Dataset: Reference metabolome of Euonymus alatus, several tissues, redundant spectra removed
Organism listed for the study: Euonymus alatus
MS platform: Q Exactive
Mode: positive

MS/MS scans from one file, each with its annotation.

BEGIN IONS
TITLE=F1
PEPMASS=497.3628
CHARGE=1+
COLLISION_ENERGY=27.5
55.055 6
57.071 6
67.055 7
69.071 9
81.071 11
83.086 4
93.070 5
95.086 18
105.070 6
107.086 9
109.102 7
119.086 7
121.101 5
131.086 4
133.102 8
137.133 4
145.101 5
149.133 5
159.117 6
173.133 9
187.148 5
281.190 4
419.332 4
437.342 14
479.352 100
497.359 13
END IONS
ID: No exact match. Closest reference: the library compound, CC(=O)OC1CCC2(C)C3=C(CCC2C1(C)C)C1(C)CCC2(C)C(C(C)C)CCC2C1(C)C(=O)C3 ([M+H]+ 483.3833), shifted by +13.9793 (+O -H2). So [M+H]+ of C32H48O4. The link is tentative.
Assigned peaks: 55.055 C4H7+ | 57.071 C4H9+ | 67.055 C5H7+ | 69.071 C5H9+ | 81.071 C6H9+ | 93.070 C7H9+ | 95.086 C7H11+ | 105.070 C8H9+ | 107.086 C8H11+ | 109.102 C8H13+ | 119.086 C9H11+ | 121.101 C9H13+ | 131.086 C10H11+ | 133.102 C10H13+ | 137.133 C10H17+ | 145.101 C11H13+ | 149.133 C11H17+ | 159.117 C12H15+ | 173.133 C13H17+ | 187.148 C14H19+ | 281.190 C20H25O+ | 419.332 C30H43O+ loss of C2H6O3 | 437.342 C30H45O2+ loss of C2H4O2 | 479.352 C32H47O3+ loss of H2O | 497.359 C32H49O4+ (precursor)

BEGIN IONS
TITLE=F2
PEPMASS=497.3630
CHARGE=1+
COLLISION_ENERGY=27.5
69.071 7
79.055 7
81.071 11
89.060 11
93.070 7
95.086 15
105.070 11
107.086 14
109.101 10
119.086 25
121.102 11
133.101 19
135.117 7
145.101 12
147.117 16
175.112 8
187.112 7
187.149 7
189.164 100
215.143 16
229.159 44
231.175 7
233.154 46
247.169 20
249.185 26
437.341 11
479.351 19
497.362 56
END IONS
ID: Composition C32H49O4+; not identified further. (p = 1.00).
Assigned peaks: 69.071 C5H9+ | 79.055 C6H7+ | 81.071 C6H9+ | 93.070 C7H9+ | 95.086 C7H11+ | 105.070 C8H9+ | 107.086 C8H11+ | 109.101 C8H13+ | 119.086 C9H11+ | 121.102 C9H13+ | 133.101 C10H13+ | 135.117 C10H15+ | 145.101 C11H13+ | 147.117 C11H15+ | 175.112 C12H15O+ | 187.112 C13H15O+ | 187.149 C14H19+ | 189.164 C14H21+ | 215.143 C15H19O+ | 229.159 C16H21O+ | 231.175 C16H23O+ | 233.154 C15H21O2+ | 247.169 C16H23O2+ | 249.185 C16H25O2+ | 437.341 C30H45O2+ loss of C2H4O2 | 497.362 C32H49O4+ (precursor)

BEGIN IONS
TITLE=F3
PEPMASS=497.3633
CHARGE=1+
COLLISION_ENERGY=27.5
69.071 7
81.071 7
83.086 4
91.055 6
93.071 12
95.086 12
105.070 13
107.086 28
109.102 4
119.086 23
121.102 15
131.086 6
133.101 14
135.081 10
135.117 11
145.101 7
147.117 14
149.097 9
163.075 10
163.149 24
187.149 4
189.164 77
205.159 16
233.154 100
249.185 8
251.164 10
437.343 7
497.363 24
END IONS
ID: Composition C32H49O4+; not identified further. (p = 1.00).
Assigned peaks: 69.071 C5H9+ | 81.071 C6H9+ | 83.086 C6H11+ | 91.055 C7H7+ | 93.071 C7H9+ | 95.086 C7H11+ | 105.070 C8H9+ | 107.086 C8H11+ | 109.102 C8H13+ | 119.086 C9H11+ | 121.102 C9H13+ | 131.086 C10H11+ | 133.101 C10H13+ | 135.081 C9H11O+ | 135.117 C10H15+ | 145.101 C11H13+ | 147.117 C11H15+ | 149.097 C10H13O+ | 163.075 C10H11O2+ | 163.149 C12H19+ | 187.149 C14H19+ | 189.164 C14H21+ | 205.159 C14H21O+ | 233.154 C15H21O2+ | 249.185 C16H25O2+ | 251.164 C15H23O3+ | 437.343 C30H45O2+ loss of C2H4O2 | 497.363 C32H49O4+ (precursor)

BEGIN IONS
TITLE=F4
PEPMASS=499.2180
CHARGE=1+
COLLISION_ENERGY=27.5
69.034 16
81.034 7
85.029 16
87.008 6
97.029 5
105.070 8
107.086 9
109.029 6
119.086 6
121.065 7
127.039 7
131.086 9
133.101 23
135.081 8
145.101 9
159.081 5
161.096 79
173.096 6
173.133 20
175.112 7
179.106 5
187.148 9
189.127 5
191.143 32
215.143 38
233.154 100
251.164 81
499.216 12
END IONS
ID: Composition C24H35O11+; not identified further. (p = 0.99).
Assigned peaks: 69.034 C4H5O+ | 81.034 C5H5O+ | 85.029 C4H5O2+ | 87.008 C3H3O3+ | 97.029 C5H5O2+ | 105.070 C8H9+ | 107.086 C8H11+ | 109.029 C6H5O2+ | 119.086 C9H11+ | 121.065 C8H9O+ | 127.039 C6H7O3+ | 131.086 C10H11+ | 133.101 C10H13+ | 135.081 C9H11O+ | 145.101 C11H13+ | 159.081 C11H11O+ | 161.096 C11H13O+ | 173.096 C12H13O+ | 173.133 C13H17+ | 175.112 C12H15O+ | 179.106 C11H15O2+ | 187.148 C14H19+ | 189.127 C13H17O+ | 191.143 C13H19O+ | 215.143 C15H19O+ | 233.154 C15H21O2+ | 251.164 C15H23O3+ | 499.216 C24H35O11+ (precursor)

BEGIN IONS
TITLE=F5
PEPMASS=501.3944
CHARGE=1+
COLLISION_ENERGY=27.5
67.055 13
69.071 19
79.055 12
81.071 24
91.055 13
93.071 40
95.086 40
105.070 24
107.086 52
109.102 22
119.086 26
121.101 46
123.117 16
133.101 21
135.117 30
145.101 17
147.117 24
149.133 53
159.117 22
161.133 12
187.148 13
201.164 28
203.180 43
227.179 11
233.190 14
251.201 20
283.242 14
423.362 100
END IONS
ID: Composition C32H53O4+; not identified further. (p = 1.00).
Assigned peaks: 67.055 C5H7+ | 69.071 C5H9+ | 79.055 C6H7+ | 81.071 C6H9+ | 91.055 C7H7+ | 93.071 C7H9+ | 95.086 C7H11+ | 105.070 C8H9+ | 107.086 C8H11+ | 109.102 C8H13+ | 119.086 C9H11+ | 121.101 C9H13+ | 123.117 C9H15+ | 133.101 C10H13+ | 135.117 C10H15+ | 145.101 C11H13+ | 147.117 C11H15+ | 149.133 C11H17+ | 159.117 C12H15+ | 161.133 C12H17+ | 187.148 C14H19+ | 201.164 C15H21+ | 203.180 C15H23+ | 233.190 C16H25O+ | 251.201 C16H27O2+ | 423.362 C30H47O+ loss of C2H6O3

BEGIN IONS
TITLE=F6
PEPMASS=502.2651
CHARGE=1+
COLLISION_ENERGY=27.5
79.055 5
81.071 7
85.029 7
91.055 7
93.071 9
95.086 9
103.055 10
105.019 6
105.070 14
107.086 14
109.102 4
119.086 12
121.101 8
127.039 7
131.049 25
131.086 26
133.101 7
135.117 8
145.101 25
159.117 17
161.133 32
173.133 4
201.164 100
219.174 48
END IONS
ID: Likely formula C24H36O10 ([M+NH4]+, ion C24H40NO10+). (p = 0.96).
Assigned peaks: 79.055 C6H7+ | 81.071 C6H9+ | 85.029 C4H5O2+ | 91.055 C7H7+ | 93.071 C7H9+ | 95.086 C7H11+ | 103.055 C8H7+ | 105.019 C3H5O4+ | 105.070 C8H9+ | 107.086 C8H11+ | 109.102 C8H13+ | 119.086 C9H11+ | 121.101 C9H13+ | 127.039 C6H7O3+ | 131.049 C9H7O+ | 131.086 C10H11+ | 133.101 C10H13+ | 135.117 C10H15+ | 145.101 C11H13+ | 159.117 C12H15+ | 161.133 C12H17+ | 173.133 C13H17+ | 201.164 C15H21+ | 219.174 C15H23O+

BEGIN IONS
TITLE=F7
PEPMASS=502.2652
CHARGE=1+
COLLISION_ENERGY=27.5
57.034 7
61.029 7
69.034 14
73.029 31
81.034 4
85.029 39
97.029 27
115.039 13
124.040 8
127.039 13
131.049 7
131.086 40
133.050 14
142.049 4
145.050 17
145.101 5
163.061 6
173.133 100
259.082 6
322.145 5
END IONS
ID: Likely formula C24H36O10 ([M+NH4]+, ion C24H40NO10+). (p = 0.99).
Assigned peaks: 57.034 C3H5O+ | 61.029 C2H5O2+ | 69.034 C4H5O+ | 73.029 C3H5O2+ | 81.034 C5H5O+ | 85.029 C4H5O2+ | 97.029 C5H5O2+ | 115.039 C5H7O3+ | 127.039 C6H7O3+ | 131.049 C9H7O+ | 131.086 C10H11+ | 133.050 C5H9O4+ | 145.050 C6H9O4+ | 145.101 C11H13+ | 163.061 C6H11O5+ | 173.133 C13H17+ | 259.082 C11H15O7+

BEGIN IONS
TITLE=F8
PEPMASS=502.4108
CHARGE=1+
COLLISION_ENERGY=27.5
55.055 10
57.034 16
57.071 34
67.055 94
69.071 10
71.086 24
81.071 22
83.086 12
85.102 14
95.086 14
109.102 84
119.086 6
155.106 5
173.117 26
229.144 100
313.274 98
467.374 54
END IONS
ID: Best ion formula, uncertain: C28H56NO6+.
Assigned peaks: 55.055 C4H7+ | 57.034 C3H5O+ | 57.071 C4H9+ | 67.055 C5H7+ | 69.071 C5H9+ | 71.086 C5H11+ | 81.071 C6H9+ | 83.086 C6H11+ | 85.102 C6H13+ | 95.086 C7H11+ | 109.102 C8H13+ | 119.086 C9H11+ | 155.106 C9H15O2+ | 173.117 C9H17O3+ | 229.144 C12H21O4+ | 313.274 C19H37O3+ | 467.374 C28H51O5+ loss of H2O + NH3

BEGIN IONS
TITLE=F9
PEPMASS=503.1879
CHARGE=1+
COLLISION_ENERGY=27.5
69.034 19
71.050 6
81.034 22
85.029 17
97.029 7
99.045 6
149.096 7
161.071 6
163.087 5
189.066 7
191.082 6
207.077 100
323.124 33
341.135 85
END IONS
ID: Likely formula C21H30N2O12 ([M+H]+, ion C21H31N2O12+). (p = 0.92).
Assigned peaks: 69.034 C4H5O+ | 71.050 C4H7O+ | 81.034 C5H5O+ | 85.029 C4H5O2+ | 97.029 C5H5O2+ | 99.045 C5H7O2+ | 149.096 C10H13O+ | 161.071 C9H9N2O+ | 163.087 C9H11N2O+ | 189.066 C10H9N2O2+ | 191.082 C10H11N2O2+ | 207.077 C10H11N2O3+ | 323.124 C15H19N2O6+ | 341.135 C15H21N2O7+

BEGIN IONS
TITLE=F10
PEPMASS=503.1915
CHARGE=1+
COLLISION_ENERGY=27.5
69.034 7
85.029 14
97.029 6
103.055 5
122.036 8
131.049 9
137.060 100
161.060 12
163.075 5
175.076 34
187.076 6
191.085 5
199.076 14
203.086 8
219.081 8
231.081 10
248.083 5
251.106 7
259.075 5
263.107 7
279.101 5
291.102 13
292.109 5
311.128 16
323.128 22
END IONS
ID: Composition C26H31O10+; not identified further. (p = 1.00).
Assigned peaks: 69.034 C4H5O+ | 85.029 C4H5O2+ | 97.029 C5H5O2+ | 103.055 C8H7+ | 131.049 C9H7O+ | 137.060 C8H9O2+ | 161.060 C10H9O2+ | 163.075 C10H11O2+ | 175.076 C11H11O2+ | 187.076 C12H11O2+ | 191.085 C15H11+ | 199.076 C13H11O2+ | 203.086 C16H11+ | 219.081 C16H11O+ | 231.081 C17H11O+ | 263.107 C18H15O2+ | 291.102 C19H15O3+ | 311.128 C19H19O4+ | 323.128 C20H19O4+

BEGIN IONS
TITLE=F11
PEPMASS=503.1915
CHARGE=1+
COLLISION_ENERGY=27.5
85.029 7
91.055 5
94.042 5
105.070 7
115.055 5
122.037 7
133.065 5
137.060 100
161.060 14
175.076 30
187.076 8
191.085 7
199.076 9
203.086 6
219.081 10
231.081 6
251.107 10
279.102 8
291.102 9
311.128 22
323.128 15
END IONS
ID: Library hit: Dehydrodiconiferyl alcohol 4-O-beta-D-glucopyranoside; C26H32O11; [M+H-H2O]+; c1c(C=CCO)cc2c(c1OC)OC(c1ccc(OC3OC(CO)C(O)C(O)C3O)c(OC)c1)C2CO. Isomers are not excluded.
Assigned peaks: 85.029 C4H5O2+ | 105.070 C8H9+ | 133.065 C9H9O+ | 137.060 C8H9O2+ | 161.060 C10H9O2+ | 175.076 C11H11O2+ | 187.076 C12H11O2+ | 191.085 C15H11+ | 199.076 C13H11O2+ | 203.086 C16H11+ | 219.081 C16H11O+ | 231.081 C17H11O+ | 251.107 C17H15O2+ | 279.102 C18H15O3+ | 291.102 C19H15O3+ | 311.128 C19H19O4+ | 323.128 C20H19O4+

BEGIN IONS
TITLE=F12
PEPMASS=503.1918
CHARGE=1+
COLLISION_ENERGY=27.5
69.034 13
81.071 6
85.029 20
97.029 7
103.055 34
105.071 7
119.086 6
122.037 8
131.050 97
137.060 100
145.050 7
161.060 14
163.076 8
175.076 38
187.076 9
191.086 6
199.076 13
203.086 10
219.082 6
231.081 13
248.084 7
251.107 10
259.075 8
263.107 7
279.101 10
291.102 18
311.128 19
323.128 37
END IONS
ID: Composition C26H31O10+; not identified further. (p = 1.00).
Assigned peaks: 69.034 C4H5O+ | 81.071 C6H9+ | 85.029 C4H5O2+ | 97.029 C5H5O2+ | 103.055 C8H7+ | 105.071 C8H9+ | 119.086 C9H11+ | 131.050 C9H7O+ | 137.060 C8H9O2+ | 145.050 C6H9O4+ | 161.060 C10H9O2+ | 163.076 C10H11O2+ | 175.076 C11H11O2+ | 187.076 C12H11O2+ | 191.086 C15H11+ | 199.076 C13H11O2+ | 203.086 C16H11+ | 219.082 C16H11O+ | 231.081 C17H11O+ | 251.107 C17H15O2+ | 263.107 C18H15O2+ | 291.102 C19H15O3+ | 311.128 C19H19O4+ | 323.128 C20H19O4+

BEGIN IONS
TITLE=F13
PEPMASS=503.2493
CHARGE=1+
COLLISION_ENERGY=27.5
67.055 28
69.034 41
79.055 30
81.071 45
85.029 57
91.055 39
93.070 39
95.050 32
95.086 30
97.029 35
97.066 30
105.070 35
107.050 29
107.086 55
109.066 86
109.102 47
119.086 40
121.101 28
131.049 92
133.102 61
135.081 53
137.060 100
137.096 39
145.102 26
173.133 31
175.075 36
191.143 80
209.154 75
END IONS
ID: Formula C24H38O11 ([M+H]+), rings plus double bonds: 6. No structure assigned.
Assigned peaks: 67.055 C5H7+ | 69.034 C4H5O+ | 79.055 C6H7+ | 81.071 C6H9+ | 85.029 C4H5O2+ | 91.055 C7H7+ | 93.070 C7H9+ | 95.050 C6H7O+ | 95.086 C7H11+ | 97.029 C5H5O2+ | 97.066 C6H9O+ | 105.070 C8H9+ | 107.050 C7H7O+ | 107.086 C8H11+ | 109.066 C7H9O+ | 109.102 C8H13+ | 119.086 C9H11+ | 121.101 C9H13+ | 131.049 C9H7O+ | 133.102 C10H13+ | 135.081 C9H11O+ | 137.060 C8H9O2+ | 137.096 C9H13O+ | 145.102 C11H13+ | 173.133 C13H17+ | 175.075 C11H11O2+ | 191.143 C13H19O+ | 209.154 C13H21O2+

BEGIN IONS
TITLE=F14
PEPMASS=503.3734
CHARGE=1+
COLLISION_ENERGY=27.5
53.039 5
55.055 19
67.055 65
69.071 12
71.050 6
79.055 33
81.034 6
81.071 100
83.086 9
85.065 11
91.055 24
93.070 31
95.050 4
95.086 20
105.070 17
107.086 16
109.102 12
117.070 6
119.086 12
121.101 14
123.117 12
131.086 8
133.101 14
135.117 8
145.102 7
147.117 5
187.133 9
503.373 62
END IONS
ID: Best ion formula, uncertain: C31H51O5+. (p = 0.77).
Assigned peaks: 53.039 C4H5+ | 55.055 C4H7+ | 67.055 C5H7+ | 69.071 C5H9+ | 71.050 C4H7O+ | 79.055 C6H7+ | 81.034 C5H5O+ | 81.071 C6H9+ | 83.086 C6H11+ | 85.065 C5H9O+ | 91.055 C7H7+ | 93.070 C7H9+ | 95.050 C6H7O+ | 95.086 C7H11+ | 105.070 C8H9+ | 107.086 C8H11+ | 109.102 C8H13+ | 117.070 C9H9+ | 119.086 C9H11+ | 121.101 C9H13+ | 123.117 C9H15+ | 131.086 C10H11+ | 133.101 C10H13+ | 135.117 C10H15+ | 145.102 C11H13+ | 147.117 C11H15+ | 187.133 C10H19O3+ | 503.373 C31H51O5+ (precursor)

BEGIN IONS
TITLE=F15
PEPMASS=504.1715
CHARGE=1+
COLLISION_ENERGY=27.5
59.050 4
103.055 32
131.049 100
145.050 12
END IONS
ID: Likely formula C21H26O13 ([M+NH4]+, ion C21H30NO13+). (p = 0.98).
Assigned peaks: 59.050 C3H7O+ | 103.055 C8H7+ | 131.049 C9H7O+ | 145.050 C6H9O4+

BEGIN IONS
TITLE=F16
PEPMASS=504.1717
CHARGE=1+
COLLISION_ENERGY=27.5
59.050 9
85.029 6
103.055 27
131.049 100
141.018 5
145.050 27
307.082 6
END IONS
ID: Likely formula C21H26O13 ([M+NH4]+, ion C21H30NO13+). (p = 0.98).
Assigned peaks: 59.050 C3H7O+ | 85.029 C4H5O2+ | 103.055 C8H7+ | 131.049 C9H7O+ | 141.018 C6H5O4+ | 145.050 C6H9O4+ | 307.082 C15H15O7+

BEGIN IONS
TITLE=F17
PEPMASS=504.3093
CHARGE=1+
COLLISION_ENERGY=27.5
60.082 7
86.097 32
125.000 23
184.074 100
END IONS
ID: lysophosphatidylcholine; LPC 17:3; C25H46NO7P; [M+H]+.
Assigned peaks: 60.082 C3H10N+ | 86.097 C5H12N+ | 125.000 C2H6O4P+ | 184.074 C5H15NO4P+

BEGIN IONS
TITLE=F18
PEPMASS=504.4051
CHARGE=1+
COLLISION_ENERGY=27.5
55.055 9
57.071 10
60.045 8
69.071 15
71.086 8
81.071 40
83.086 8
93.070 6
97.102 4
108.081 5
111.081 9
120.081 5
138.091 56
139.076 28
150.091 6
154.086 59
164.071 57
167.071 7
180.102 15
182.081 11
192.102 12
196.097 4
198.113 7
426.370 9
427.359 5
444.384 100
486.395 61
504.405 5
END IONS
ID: Composition C31H54NO4+; not identified further. (p = 0.96).
Assigned peaks: 55.055 C4H7+ | 57.071 C4H9+ | 60.045 C2H6NO+ | 69.071 C5H9+ | 71.086 C5H11+ | 81.071 C6H9+ | 83.086 C6H11+ | 93.070 C7H9+ | 97.102 C7H13+ | 108.081 C7H10N+ | 111.081 C7H11O+ | 120.081 C8H10N+ | 138.091 C8H12NO+ | 139.076 C8H11O2+ | 150.091 C9H12NO+ | 154.086 C8H12NO2+ | 164.071 C9H10NO2+ | 167.071 C9H11O3+ | 180.102 C10H14NO2+ | 182.081 C9H12NO3+ | 192.102 C11H14NO2+ | 196.097 C10H14NO3+ | 198.113 C10H16NO3+ | 427.359 C29H47O2+ loss of C2H7NO2 | 444.384 C29H50NO2+ loss of C2H4O2 | 486.395 C31H52NO3+ loss of H2O | 504.405 C31H54NO4+ (precursor)

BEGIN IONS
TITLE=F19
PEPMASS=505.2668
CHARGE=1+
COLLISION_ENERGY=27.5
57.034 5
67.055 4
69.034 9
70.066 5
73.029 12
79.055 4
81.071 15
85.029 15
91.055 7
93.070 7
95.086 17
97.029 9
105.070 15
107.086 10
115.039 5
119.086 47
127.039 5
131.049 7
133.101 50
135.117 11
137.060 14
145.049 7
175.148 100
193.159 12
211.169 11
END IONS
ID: Composition C24H41O11+; not identified further. (p = 0.98).
Assigned peaks: 57.034 C3H5O+ | 67.055 C5H7+ | 69.034 C4H5O+ | 73.029 C3H5O2+ | 79.055 C6H7+ | 81.071 C6H9+ | 85.029 C4H5O2+ | 91.055 C7H7+ | 93.070 C7H9+ | 95.086 C7H11+ | 97.029 C5H5O2+ | 105.070 C8H9+ | 107.086 C8H11+ | 115.039 C5H7O3+ | 119.086 C9H11+ | 127.039 C6H7O3+ | 131.049 C9H7O+ | 133.101 C10H13+ | 135.117 C10H15+ | 137.060 C8H9O2+ | 145.049 C6H9O4+ | 175.148 C13H19+ | 193.159 C13H21O+ | 211.169 C13H23O2+

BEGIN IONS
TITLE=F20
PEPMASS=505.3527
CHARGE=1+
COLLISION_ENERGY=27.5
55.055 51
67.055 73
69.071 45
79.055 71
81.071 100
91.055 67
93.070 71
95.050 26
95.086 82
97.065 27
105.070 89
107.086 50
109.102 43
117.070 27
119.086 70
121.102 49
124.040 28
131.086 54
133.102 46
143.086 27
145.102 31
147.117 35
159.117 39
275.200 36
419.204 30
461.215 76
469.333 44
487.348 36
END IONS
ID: Composition C30H49O6+; not identified further. (p = 1.00).
Assigned peaks: 55.055 C4H7+ | 67.055 C5H7+ | 69.071 C5H9+ | 79.055 C6H7+ | 81.071 C6H9+ | 91.055 C7H7+ | 93.070 C7H9+ | 95.050 C6H7O+ | 95.086 C7H11+ | 97.065 C6H9O+ | 105.070 C8H9+ | 107.086 C8H11+ | 109.102 C8H13+ | 117.070 C9H9+ | 119.086 C9H11+ | 121.102 C9H13+ | 131.086 C10H11+ | 133.102 C10H13+ | 143.086 C11H11+ | 145.102 C11H13+ | 147.117 C11H15+ | 159.117 C12H15+ | 469.333 C30H45O4+ loss of 2 H2O
